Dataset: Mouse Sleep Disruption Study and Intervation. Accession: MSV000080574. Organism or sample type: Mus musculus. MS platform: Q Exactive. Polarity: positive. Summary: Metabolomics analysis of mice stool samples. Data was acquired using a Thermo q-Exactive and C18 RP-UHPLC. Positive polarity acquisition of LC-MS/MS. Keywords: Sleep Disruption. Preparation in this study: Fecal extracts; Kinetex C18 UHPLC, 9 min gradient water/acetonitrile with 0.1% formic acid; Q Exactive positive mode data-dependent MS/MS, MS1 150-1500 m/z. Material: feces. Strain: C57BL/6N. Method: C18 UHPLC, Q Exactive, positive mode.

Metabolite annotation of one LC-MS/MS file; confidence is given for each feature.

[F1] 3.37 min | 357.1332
137.060 : 91 = C8H9O2+ | 161.060 : 34 = C10H9O2+ | 165.055 : 56 = C9H9O3+ | 177.055 : 21 = C10H9O3+ | 215.070 : 15 = C13H11O3+ |
219.081 : 18 = C16H11O+ | 247.075 : 27 = C17H11O2+ | 249.091 : 16 = C17H13O2+ | 261.091 : 40 = C18H13O2+ loss of C2H8O4 | 275.070 : 19 = C18H11O3+ loss of C2H10O3 |
277.085 : 28 = C18H13O3+ loss of C2H8O3 | 279.101 : 24 = C18H15O3+ loss of C2H6O3 | 289.085 : 59 = C19H13O3+ loss of CH8O3 | 290.090 : 21 | 306.088 : 17 = C19H14O4+• |
307.095 : 100 = C19H15O4+ loss of CH6O2 | 308.099 : 27 | 309.111 : 19 = C19H17O4+ loss of CH4O2 | 321.112 : 67 = C20H17O4+ loss of 2 H2O | 322.115 : 18 |
327.122 : 19 = C19H19O5+ loss of CH2O | 339.123 : 33 = C20H19O5+ loss of H2O
Best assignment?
Ion formula C20H21O6+; adduct and structure open.

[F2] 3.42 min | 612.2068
81.034 : 3 | 107.049 : 3 | 119.049 : 3 | 121.028 : 15 = C7H5O2+ | 123.044 : 4 = C7H7O2+ |
147.044 : 100 = C9H7O2+ | 148.047 : 9 | 149.060 : 3 | 165.055 : 7 = C9H9O3+ | 175.039 : 51 = C10H7O3+ |
176.042 : 5 | 193.049 : 6 = C10H9O4+ | 269.080 : 4 | 291.086 : 6 = C15H15O6+ | 309.096 : 4 = C15H17O7+
What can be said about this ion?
Ion C31H34NO12+, likely [M+NH4]+ of C31H30O12; structure open.

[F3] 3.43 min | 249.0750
69.034 : 21 = C4H5O+ | 97.028 : 3 | 105.034 : 100 = C7H5O+ | 106.037 : 8 | 123.044 : 3 |
127.039 : 19 = C6H7O3+ | 177.055 : 3 | 249.076 : 6 = C13H13O5+ (precursor)
Which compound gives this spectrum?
Ion formula C13H13O5+; adduct and structure open.
Structure candidates, most likely first: O=C(OC1C2OCC(O2)C2OC21)c1ccccc1 as [M+H]+, p=0.17 | O=C(OC1COC2C(=O)COC12)c1ccccc1 as [M+H]+, p=0.14 | O=C(OC1C(O)C2COC(O2)C1O)c1ccccc1 as [M+H-H2O]+, p=0.05 | O=C(OC1C2COC(O2)C2OC12)c1ccccc1 as [M+H]+ (in silico), p=0.03 | something else, p=0.61

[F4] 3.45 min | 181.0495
56.965 : 8 | 82.042 : 2 | 93.070 : 3 = C7H9+ loss of C2O4 | 97.991 : 4 | 105.034 : 8 = C7H5O+ loss of C2H4O3 |
110.036 : 3 | 111.968 : 2 | 116.002 : 2 | 121.028 : 4 = C7H5O2+ loss of C2H4O2 | 121.065 : 3 |
121.101 : 3 | 123.008 : 2 | 135.044 : 2 = C8H7O2+ loss of CH2O2 | 135.117 : 2 | 145.028 : 2 = C9H5O2+ loss of 2 H2O |
148.047 : 4 | 151.003 : 3 | 163.039 : 11 = C9H7O3+ loss of H2O | 166.026 : 43 = C8H6O4+• | 167.029 : 4 |
169.013 : 7 | 181.050 : 100 = C9H9O4+ (precursor)
Identity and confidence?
Ion formula C9H9O4+; adduct and structure open.

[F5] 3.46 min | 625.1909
81.034 : 5 = C5H5O+ | 107.049 : 2 | 109.028 : 3 | 119.049 : 3 | 121.028 : 11 = C7H5O2+ |
123.044 : 9 = C7H7O2+ | 145.028 : 15 = C9H5O2+ | 147.044 : 100 = C9H7O2+ | 148.047 : 9 | 149.060 : 5 = C9H9O2+ |
151.039 : 6 = C8H7O3+ | 165.055 : 6 = C9H9O3+ | 175.039 : 74 = C10H7O3+ | 176.042 : 7 | 177.055 : 78 = C10H9O3+ |
178.058 : 8 | 189.054 : 3 | 193.049 : 8 = C10H9O4+ | 291.086 : 5 = C15H15O6+ | 299.091 : 4 = C17H15O5+ |
309.097 : 2 | 321.096 : 4 = C16H17O7+
What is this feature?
Ion formula C32H33O13+; adduct and structure open.
